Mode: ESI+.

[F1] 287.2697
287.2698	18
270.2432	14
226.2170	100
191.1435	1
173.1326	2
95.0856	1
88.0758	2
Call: Likely formula C16H34N2O2 ([M+H]+, ion C16H35N2O2+). Estimated probability 0.99. Elutes at 9.1 min.
Candidates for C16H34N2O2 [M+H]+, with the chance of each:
  N-[2-(2-hydroxyethylamino)ethyl]dodecanamide, CCCCCCCCCCCC(=O)NCCNCCO, p=0.46
  not listed, p=0.54
Fragment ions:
  287.2698: C16H35N2O2+ (precursor)
  270.2432: C16H32NO2+ loss of NH3
  226.2170: C14H28NO+ loss of C2H7NO

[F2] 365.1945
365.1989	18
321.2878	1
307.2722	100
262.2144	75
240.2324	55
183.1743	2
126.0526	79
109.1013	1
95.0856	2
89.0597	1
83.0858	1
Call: Not annotated. Elutes at 9.3 min.

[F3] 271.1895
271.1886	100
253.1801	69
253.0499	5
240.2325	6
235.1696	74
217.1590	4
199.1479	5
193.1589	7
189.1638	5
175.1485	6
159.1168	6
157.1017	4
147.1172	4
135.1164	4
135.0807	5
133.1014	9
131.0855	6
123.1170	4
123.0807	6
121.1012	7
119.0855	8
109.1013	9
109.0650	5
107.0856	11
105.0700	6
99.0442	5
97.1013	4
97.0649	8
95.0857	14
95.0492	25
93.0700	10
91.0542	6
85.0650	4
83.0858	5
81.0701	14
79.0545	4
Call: Unassigned. Elutes at 9.3 min.

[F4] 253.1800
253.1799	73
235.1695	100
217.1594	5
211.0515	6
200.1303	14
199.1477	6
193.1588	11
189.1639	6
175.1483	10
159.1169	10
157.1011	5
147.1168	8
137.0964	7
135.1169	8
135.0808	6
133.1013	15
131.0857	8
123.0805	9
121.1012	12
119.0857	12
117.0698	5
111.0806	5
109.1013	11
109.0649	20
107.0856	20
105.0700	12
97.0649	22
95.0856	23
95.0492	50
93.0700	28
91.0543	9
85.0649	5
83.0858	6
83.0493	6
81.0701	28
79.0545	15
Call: Ion formula C15H25O3+; adduct and structure open. Estimated probability 1.00. Co-elutes with F3, which gives this ion as a fragment: possibly formed in the source. Elutes at 9.3 min.
Fragment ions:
  253.1799: C15H25O3+ (precursor)
  235.1695: C15H23O2+ loss of H2O
  217.1594: C15H21O+ loss of 2 H2O
  199.1477: C15H19+ loss of 3 H2O
  193.1588: C13H21O+ loss of C2H4O2
  189.1639: C14H21+ loss of CH2O2 + H2O
  175.1483: C13H19+ loss of C2H6O3
  159.1169: C12H15+ loss of C3H10O3
  157.1011: C12H13+ loss of C3H12O3
  147.1168: C11H15+
  137.0964: C9H13O+
  135.1169: C10H15+
  135.0808: C9H11O+
  133.1013: C10H13+
  131.0857: C10H11+
  123.0805: C8H11O+
  121.1012: C9H13+
  119.0857: C9H11+
  117.0698: C9H9+
  111.0806: C7H11O+
  109.1013: C8H13+
  109.0649: C7H9O+
  107.0856: C8H11+
  105.0700: C8H9+
  97.0649: C6H9O+
  95.0856: C7H11+
  95.0492: C6H7O+
  93.0700: C7H9+
  91.0543: C7H7+
  85.0649: C5H9O+
  83.0858: C6H11+
  83.0493: C5H7O+
  81.0701: C6H9+
  79.0545: C6H7+

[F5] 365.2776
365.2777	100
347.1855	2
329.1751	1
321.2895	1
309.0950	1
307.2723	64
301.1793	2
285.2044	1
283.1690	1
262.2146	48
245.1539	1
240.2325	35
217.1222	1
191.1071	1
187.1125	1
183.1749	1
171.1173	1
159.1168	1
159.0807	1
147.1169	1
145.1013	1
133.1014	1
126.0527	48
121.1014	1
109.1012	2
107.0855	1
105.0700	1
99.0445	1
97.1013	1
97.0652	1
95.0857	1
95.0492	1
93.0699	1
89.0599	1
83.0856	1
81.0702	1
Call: [M+Na]+ of C19H38N2O3: Lauramidopropyl betaine, CCCCCCCCCCCC(=O)NCCC[N+](C)(C)CC(=O)[O-], or an isomer much like it. Class: Carboxylic acids and derivatives. Estimated probability 0.93. Elutes at 9.4 min.
Candidates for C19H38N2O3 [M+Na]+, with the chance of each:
  Lauramidopropyl betaine, CCCCCCCCCCCC(=O)NCCC[N+](C)(C)CC(=O)[O-], p=0.93
  not listed, p=0.07
Fragment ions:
  365.2777: C19H38N2NaO3+ (precursor)
  307.2723: C17H36N2NaO+ loss of C2H2O2
  262.2146: C15H29NNaO+
  240.2325: C15H30NO+
  126.0527: C4H9NNaO2+

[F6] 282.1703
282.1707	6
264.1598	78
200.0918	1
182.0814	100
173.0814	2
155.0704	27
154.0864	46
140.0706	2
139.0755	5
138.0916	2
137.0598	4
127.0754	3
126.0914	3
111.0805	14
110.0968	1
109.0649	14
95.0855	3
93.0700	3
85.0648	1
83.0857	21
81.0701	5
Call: Likely formula C15H23NO4 ([M+H]+, ion C15H24NO4+). Estimated probability 0.93. Elutes at 9.4 min.
Fragment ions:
  282.1707: C15H24NO4+ (precursor)
  264.1598: C15H22NO3+ loss of H2O
  182.0814: C9H12NO3+
  155.0704: C8H11O3+
  154.0864: C8H12NO2+
  139.0755: C8H11O2+
  137.0598: C8H9O2+
  111.0805: C7H11O+
  109.0649: C7H9O+
  83.0857: C6H11+
  81.0701: C6H9+

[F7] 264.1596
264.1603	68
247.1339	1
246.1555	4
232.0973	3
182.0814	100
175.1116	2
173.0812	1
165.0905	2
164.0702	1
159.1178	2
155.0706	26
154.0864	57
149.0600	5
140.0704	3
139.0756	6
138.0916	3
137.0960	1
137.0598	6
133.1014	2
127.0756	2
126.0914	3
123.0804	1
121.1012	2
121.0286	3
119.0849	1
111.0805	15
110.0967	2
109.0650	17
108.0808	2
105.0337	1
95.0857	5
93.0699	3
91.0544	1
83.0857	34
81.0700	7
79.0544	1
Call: Ion formula C15H22NO3+; adduct and structure open. Estimated probability 1.00. May be an in-source fragment of F6. Elutes at 9.4 min.
Fragment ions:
  264.1603: C15H22NO3+ (precursor)
  182.0814: C9H12NO3+ loss of C6H10
  155.0706: C8H11O3+
  154.0864: C8H12NO2+
  149.0600: C9H9O2+
  139.0756: C8H11O2+
  137.0598: C8H9O2+
  111.0805: C7H11O+
  109.0650: C7H9O+
  95.0857: C7H11+
  83.0857: C6H11+
  81.0700: C6H9+

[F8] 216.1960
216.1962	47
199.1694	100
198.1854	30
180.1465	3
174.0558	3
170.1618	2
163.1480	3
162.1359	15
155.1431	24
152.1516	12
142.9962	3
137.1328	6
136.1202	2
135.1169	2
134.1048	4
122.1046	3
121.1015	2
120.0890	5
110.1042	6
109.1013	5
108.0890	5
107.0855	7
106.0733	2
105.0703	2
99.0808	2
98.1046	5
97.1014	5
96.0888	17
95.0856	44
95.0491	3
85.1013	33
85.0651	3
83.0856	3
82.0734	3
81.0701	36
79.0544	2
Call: Ion formula C12H26NO2+; adduct and structure open. Class: Organonitrogen compounds. Estimated probability 1.00. Elutes at 9.4 min.
Fragment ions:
  216.1962: C12H26NO2+ (precursor)
  199.1694: C12H23O2+ loss of NH3
  198.1854: C12H24NO+ loss of H2O
  155.1431: C10H19O+ loss of C2H7NO
  137.1328: C10H17+ loss of C2H9NO2
  109.1013: C8H13+
  107.0855: C8H11+
  97.1014: C7H13+
  95.0856: C7H11+
  85.1013: C6H13+
  81.0701: C6H9+

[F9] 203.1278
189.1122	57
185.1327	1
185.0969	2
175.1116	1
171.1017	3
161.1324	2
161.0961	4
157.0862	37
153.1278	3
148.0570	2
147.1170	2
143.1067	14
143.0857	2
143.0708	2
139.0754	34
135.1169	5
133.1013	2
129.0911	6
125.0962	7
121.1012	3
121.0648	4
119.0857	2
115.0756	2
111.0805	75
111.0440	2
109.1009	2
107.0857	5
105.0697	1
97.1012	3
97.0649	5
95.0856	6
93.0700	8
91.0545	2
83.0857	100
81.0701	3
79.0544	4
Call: Likely formula C10H18O4 ([M+H]+, ion C10H19O4+). Class: Fatty Acyls. Estimated probability 0.98. Elutes at 9.4 min.
Candidates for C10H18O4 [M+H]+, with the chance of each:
  8-ethoxy-8-oxooctanoic acid, CCOC(=O)CCCCCCC(=O)O, p=0.18
  Dimethyl suberate, COC(=O)CCCCCCC(=O)OC, p=0.13
  Sebacic acid, O=C(O)CCCCCCCCC(=O)O, p=0.09
  COC(=O)CCCCCCCC(=O)O, p=0.08
  not listed, p=0.52
Fragment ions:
  189.1122: C9H17O4+ loss of CH2
  157.0862: C8H13O3+ loss of C2H6O
  143.1067: C8H15O2+ loss of C2H4O2
  139.0754: C8H11O2+ loss of C2H8O2
  129.0911: C7H13O2+ loss of C3H6O2
  125.0962: C8H13O+ loss of C2H6O3
  121.0648: C8H9O+ loss of C2H10O3
  111.0805: C7H11O+ loss of C3H8O3
  107.0857: C8H11+ loss of C2H8O4
  97.0649: C6H9O+
  95.0856: C7H11+
  93.0700: C7H9+
  83.0857: C6H11+
  79.0544: C6H7+

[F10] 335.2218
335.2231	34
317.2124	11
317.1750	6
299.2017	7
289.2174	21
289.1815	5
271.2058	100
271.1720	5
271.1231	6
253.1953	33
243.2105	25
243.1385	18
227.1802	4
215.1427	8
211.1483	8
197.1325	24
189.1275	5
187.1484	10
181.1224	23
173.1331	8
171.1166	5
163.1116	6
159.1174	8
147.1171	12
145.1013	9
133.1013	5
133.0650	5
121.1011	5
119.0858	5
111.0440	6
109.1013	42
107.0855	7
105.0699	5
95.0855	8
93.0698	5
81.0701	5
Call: Likely formula C20H30O4 ([M+H]+, ion C20H31O4+). Estimated probability 0.82. Elutes at 9.4 min.
Candidates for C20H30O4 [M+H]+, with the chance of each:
  C=CC1(C)CC(O)C2(CCC3C(C)(C(=O)O)CCCC3(C)C2=O)C1, p=0.07
  CC(C)C1(O)C=C2C(=O)CC3C(C)(C(=O)O)CCCC3(C)C2CC1, p=0.03
  not listed, p=0.90
Fragment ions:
  335.2231: C20H31O4+ (precursor)
  317.2124: C20H29O3+ loss of H2O
  299.2017: C20H27O2+ loss of 2 H2O
  289.2174: C19H29O2+ loss of CH2O2
  271.2058: C19H27O+ loss of CH2O2 + H2O
  253.1953: C19H25+ loss of CH6O4
  243.2105: C18H27+ loss of C2H4O4
  227.1802: C17H23+
  215.1427: C15H19O+
  189.1275: C13H17O+
  187.1484: C14H19+
  181.1224: C11H17O2+
  173.1331: C13H17+
  171.1166: C13H15+
  163.1116: C11H15O+
  159.1174: C12H15+
  147.1171: C11H15+
  145.1013: C11H13+
  133.1013: C10H13+
  133.0650: C9H9O+
  121.1011: C9H13+
  119.0858: C9H11+
  111.0440: C6H7O2+
  109.1013: C8H13+
  107.0855: C8H11+
  105.0699: C8H9+
  95.0855: C7H11+
  93.0698: C7H9+
  81.0701: C6H9+

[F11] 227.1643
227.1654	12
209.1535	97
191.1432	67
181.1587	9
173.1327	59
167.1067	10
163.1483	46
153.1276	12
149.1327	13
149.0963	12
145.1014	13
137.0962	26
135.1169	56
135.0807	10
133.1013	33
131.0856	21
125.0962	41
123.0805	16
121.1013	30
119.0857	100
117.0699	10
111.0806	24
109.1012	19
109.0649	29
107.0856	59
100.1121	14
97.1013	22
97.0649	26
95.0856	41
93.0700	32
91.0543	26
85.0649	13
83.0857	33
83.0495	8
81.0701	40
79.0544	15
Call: Ion formula C13H23O3+; adduct and structure open. Estimated probability 1.00. Elutes at 9.4 min.
Fragment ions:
  227.1654: C13H23O3+ (precursor)
  209.1535: C13H21O2+ loss of H2O
  191.1432: C13H19O+ loss of 2 H2O
  181.1587: C12H21O+ loss of CH2O2
  173.1327: C13H17+ loss of 3 H2O
  167.1067: C10H15O2+ loss of C3H8O
  163.1483: C12H19+ loss of CH2O2 + H2O
  153.1276: C10H17O+ loss of C3H6O2
  149.1327: C11H17+ loss of C2H6O3
  149.0963: C10H13O+ loss of C3H10O2
  145.1014: C11H13+ loss of C2H10O3
  137.0962: C9H13O+ loss of C4H10O2
  135.1169: C10H15+ loss of C3H8O3
  133.1013: C10H13+ loss of C3H10O3
  131.0856: C10H11+ loss of C3H12O3
  125.0962: C8H13O+
  123.0805: C8H11O+
  121.1013: C9H13+
  119.0857: C9H11+
  117.0699: C9H9+
  111.0806: C7H11O+
  109.1012: C8H13+
  109.0649: C7H9O+
  107.0856: C8H11+
  97.1013: C7H13+
  97.0649: C6H9O+
  95.0856: C7H11+
  93.0700: C7H9+
  91.0543: C7H7+
  85.0649: C5H9O+
  83.0857: C6H11+
  83.0495: C5H7O+
  81.0701: C6H9+
  79.0544: C6H7+

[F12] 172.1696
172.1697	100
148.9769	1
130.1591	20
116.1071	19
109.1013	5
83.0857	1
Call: Likely formula C10H21NO ([M+H]+, ion C10H22NO+). Class: Carboxylic acids and derivatives. Estimated probability 0.98. Elutes at 9.5 min.
Candidates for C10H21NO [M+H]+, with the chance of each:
  N,N-Dibutylacetamide, CCCCN(CCCC)C(C)=O, p=0.17
  not listed, p=0.83
Fragment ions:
  172.1697: C10H22NO+ (precursor)
  130.1591: C8H20N+ loss of C2H2O
  116.1071: C6H14NO+ loss of C4H8
  109.1013: C8H13+ loss of C2H9NO

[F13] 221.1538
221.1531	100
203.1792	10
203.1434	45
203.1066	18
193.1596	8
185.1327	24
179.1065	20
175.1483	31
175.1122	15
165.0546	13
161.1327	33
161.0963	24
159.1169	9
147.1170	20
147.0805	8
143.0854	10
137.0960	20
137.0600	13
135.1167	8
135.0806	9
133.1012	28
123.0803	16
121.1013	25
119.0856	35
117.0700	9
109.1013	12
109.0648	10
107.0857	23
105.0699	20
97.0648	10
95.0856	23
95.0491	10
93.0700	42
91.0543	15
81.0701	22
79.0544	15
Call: Ion formula C14H21O2+; adduct and structure open. Estimated probability 1.00. Elutes at 9.6 min.
Fragment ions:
  221.1531: C14H21O2+ (precursor)
  203.1434: C14H19O+ loss of H2O
  193.1596: C13H21O+ loss of CO
  185.1327: C14H17+ loss of 2 H2O
  179.1065: C11H15O2+ loss of C3H6
  175.1483: C13H19+ loss of CH2O2
  175.1122: C12H15O+ loss of C2H6O
  161.1327: C12H17+ loss of C2H4O2
  161.0963: C11H13O+ loss of C3H8O
  159.1169: C12H15+ loss of C2H6O2
  147.1170: C11H15+ loss of C3H6O2
  147.0805: C10H11O+ loss of C4H10O
  143.0854: C11H11+ loss of C3H10O2
  137.0960: C9H13O+ loss of C5H8O
  137.0600: C8H9O2+ loss of C6H12
  135.1167: C10H15+ loss of C4H6O2
  135.0806: C9H11O+ loss of C5H10O
  133.1012: C10H13+ loss of C4H8O2
  123.0803: C8H11O+ loss of C6H10O
  121.1013: C9H13+
  119.0856: C9H11+
  117.0700: C9H9+
  109.1013: C8H13+
  109.0648: C7H9O+
  107.0857: C8H11+
  105.0699: C8H9+
  97.0648: C6H9O+
  95.0856: C7H11+
  95.0491: C6H7O+
  93.0700: C7H9+
  91.0543: C7H7+
  81.0701: C6H9+
  79.0544: C6H7+

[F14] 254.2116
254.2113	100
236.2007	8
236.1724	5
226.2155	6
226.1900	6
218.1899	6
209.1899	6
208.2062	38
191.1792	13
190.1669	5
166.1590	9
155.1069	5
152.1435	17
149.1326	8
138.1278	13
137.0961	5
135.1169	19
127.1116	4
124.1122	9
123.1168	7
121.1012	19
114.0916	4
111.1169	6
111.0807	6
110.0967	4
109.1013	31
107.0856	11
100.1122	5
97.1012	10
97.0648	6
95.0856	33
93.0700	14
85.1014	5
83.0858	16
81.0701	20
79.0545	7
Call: Ion formula C15H28NO2+; adduct and structure open. Estimated probability 0.99. Elutes at 9.6 min.
Fragment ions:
  254.2113: C15H28NO2+ (precursor)
  236.2007: C15H26NO+ loss of H2O
  218.1899: C15H24N+ loss of 2 H2O
  209.1899: C14H25O+ loss of CH3NO
  208.2062: C14H26N+ loss of CH2O2
  191.1792: C14H23+ loss of CH5NO2
  166.1590: C11H20N+ loss of C4H8O2
  155.1069: C9H15O2+ loss of C6H13N
  152.1435: C10H18N+
  149.1326: C11H17+
  138.1278: C9H16N+
  137.0961: C9H13O+
  135.1169: C10H15+
  127.1116: C8H15O+
  124.1122: C8H14N+
  123.1168: C9H15+
  121.1012: C9H13+
  114.0916: C6H12NO+
  111.1169: C8H15+
  111.0807: C7H11O+
  110.0967: C7H12N+
  109.1013: C8H13+
  107.0856: C8H11+
  100.1122: C6H14N+
  97.1012: C7H13+
  97.0648: C6H9O+
  95.0856: C7H11+
  93.0700: C7H9+
  85.1014: C6H13+
  83.0858: C6H11+
  81.0701: C6H9+
  79.0545: C6H7+

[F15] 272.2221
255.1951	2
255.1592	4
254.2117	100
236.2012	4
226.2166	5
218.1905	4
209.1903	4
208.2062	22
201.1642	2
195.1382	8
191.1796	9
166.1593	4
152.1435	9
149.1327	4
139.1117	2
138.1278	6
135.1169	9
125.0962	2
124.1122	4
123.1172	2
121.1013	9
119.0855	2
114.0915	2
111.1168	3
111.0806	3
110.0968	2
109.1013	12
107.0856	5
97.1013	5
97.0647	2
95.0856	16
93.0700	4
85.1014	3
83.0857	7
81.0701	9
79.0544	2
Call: Likely formula C15H29NO3 ([M+H]+, ion C15H30NO3+). Estimated probability 0.98. Elutes at 9.6 min.
Candidates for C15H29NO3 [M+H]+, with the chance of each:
  15-amino-15-oxopentadecanoic acid, NC(=O)CCCCCCCCCCCCCC(=O)O (in silico), p=0.16
  not listed, p=0.84
Fragment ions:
  254.2117: C15H28NO2+ loss of H2O
  236.2012: C15H26NO+ loss of 2 H2O
  226.2166: C14H28NO+ loss of CH2O2
  209.1903: C14H25O+ loss of CH5NO2
  208.2062: C14H26N+ loss of CH2O2 + H2O
  195.1382: C12H19O2+ loss of C3H11NO
  191.1796: C14H23+ loss of CH7NO3
  166.1593: C11H20N+
  152.1435: C10H18N+
  138.1278: C9H16N+
  135.1169: C10H15+
  121.1013: C9H13+
  109.1013: C8H13+
  107.0856: C8H11+
  97.1013: C7H13+
  95.0856: C7H11+
  93.0700: C7H9+
  83.0857: C6H11+
  81.0701: C6H9+

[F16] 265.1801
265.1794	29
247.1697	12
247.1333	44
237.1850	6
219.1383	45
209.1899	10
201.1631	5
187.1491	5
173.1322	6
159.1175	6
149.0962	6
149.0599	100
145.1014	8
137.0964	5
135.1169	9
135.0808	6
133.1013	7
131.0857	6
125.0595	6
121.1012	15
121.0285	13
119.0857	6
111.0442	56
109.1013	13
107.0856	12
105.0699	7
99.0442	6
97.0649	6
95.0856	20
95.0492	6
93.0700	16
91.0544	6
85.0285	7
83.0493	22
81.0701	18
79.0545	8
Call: Ion formula C16H25O3+; adduct and structure open. Estimated probability 0.99. Elutes at 9.6 min.
Fragment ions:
  265.1794: C16H25O3+ (precursor)
  247.1697: C16H23O2+ loss of H2O
  237.1850: C15H25O2+ loss of CO
  219.1383: C14H19O2+ loss of C2H6O
  209.1899: C14H25O+ loss of C2O2
  201.1631: C15H21+ loss of CH2O2 + H2O
  187.1491: C14H19+ loss of C2H6O3
  173.1322: C13H17+ loss of C3H8O3
  159.1175: C12H15+
  149.0962: C10H13O+
  149.0599: C9H9O2+
  145.1014: C11H13+
  137.0964: C9H13O+
  135.1169: C10H15+
  135.0808: C9H11O+
  133.1013: C10H13+
  131.0857: C10H11+
  125.0595: C7H9O2+
  121.1012: C9H13+
  121.0285: C7H5O2+
  119.0857: C9H11+
  111.0442: C6H7O2+
  109.1013: C8H13+
  107.0856: C8H11+
  105.0699: C8H9+
  99.0442: C5H7O2+
  97.0649: C6H9O+
  95.0856: C7H11+
  95.0492: C6H7O+
  93.0700: C7H9+
  91.0544: C7H7+
  85.0285: C4H5O2+
  83.0493: C5H7O+
  81.0701: C6H9+
  79.0545: C6H7+

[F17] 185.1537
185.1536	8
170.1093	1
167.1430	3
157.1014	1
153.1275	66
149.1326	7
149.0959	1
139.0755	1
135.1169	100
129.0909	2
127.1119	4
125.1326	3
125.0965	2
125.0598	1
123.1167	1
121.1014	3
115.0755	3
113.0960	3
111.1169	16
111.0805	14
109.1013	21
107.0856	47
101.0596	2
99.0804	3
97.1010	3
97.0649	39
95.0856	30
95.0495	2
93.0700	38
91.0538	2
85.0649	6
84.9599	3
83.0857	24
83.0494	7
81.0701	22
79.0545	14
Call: Likely formula C11H20O2 ([M+H]+, ion C11H21O2+). Estimated probability 0.86. Elutes at 9.7 min.
Fragment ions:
  185.1536: C11H21O2+ (precursor)
  153.1275: C10H17O+ loss of CH4O
  149.1326: C11H17+ loss of 2 H2O
  135.1169: C10H15+ loss of CH6O2
  111.1169: C8H15+ loss of C3H6O2
  111.0805: C7H11O+ loss of C4H10O
  109.1013: C8H13+ loss of C3H8O2
  107.0856: C8H11+ loss of C3H10O2
  97.0649: C6H9O+ loss of C5H12O
  95.0856: C7H11+ loss of C4H10O2
  93.0700: C7H9+ loss of C4H12O2
  85.0649: C5H9O+
  83.0857: C6H11+
  83.0494: C5H7O+
  81.0701: C6H9+
  79.0545: C6H7+

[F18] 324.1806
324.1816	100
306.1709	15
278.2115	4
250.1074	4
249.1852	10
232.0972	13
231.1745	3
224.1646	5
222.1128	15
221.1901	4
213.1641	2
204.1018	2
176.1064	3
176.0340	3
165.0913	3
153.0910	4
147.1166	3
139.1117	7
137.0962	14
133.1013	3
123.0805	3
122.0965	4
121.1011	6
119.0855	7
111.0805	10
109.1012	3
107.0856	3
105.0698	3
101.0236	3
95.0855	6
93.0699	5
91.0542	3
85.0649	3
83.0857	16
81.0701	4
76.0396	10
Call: Likely formula C17H25NO5 ([M+H]+, ion C17H26NO5+). Estimated probability 0.71. Elutes at 9.8 min.
Fragment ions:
  324.1816: C17H26NO5+ (precursor)
  306.1709: C17H24NO4+ loss of H2O
  250.1074: C13H16NO4+ loss of C4H10O
  249.1852: C16H25O2+ loss of CHNO3
  231.1745: C16H23O+ loss of CH3NO4
  224.1646: C13H22NO2+
  222.1128: C12H16NO3+
  221.1901: C15H25O+
  213.1641: C16H21+
  204.1018: C12H14NO2+
  176.1064: C11H14NO+
  176.0340: C9H6NO3+
  165.0913: C10H13O2+
  153.0910: C9H13O2+
  147.1166: C11H15+
  139.1117: C9H15O+
  137.0962: C9H13O+
  133.1013: C10H13+
  123.0805: C8H11O+
  122.0965: C8H12N+
  121.1011: C9H13+
  119.0855: C9H11+
  111.0805: C7H11O+
  109.1012: C8H13+
  107.0856: C8H11+
  105.0698: C8H9+
  101.0236: C4H5O3+
  95.0855: C7H11+
  93.0699: C7H9+
  91.0542: C7H7+
  85.0649: C5H9O+
  83.0857: C6H11+
  81.0701: C6H9+
  76.0396: C2H6NO2+

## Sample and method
Instrument: Q Exactive
Study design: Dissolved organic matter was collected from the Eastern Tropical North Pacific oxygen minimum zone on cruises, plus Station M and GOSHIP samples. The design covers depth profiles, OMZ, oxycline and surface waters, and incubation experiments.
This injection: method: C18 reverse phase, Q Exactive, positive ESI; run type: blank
Title: Lab ETNP 2017 and 2018
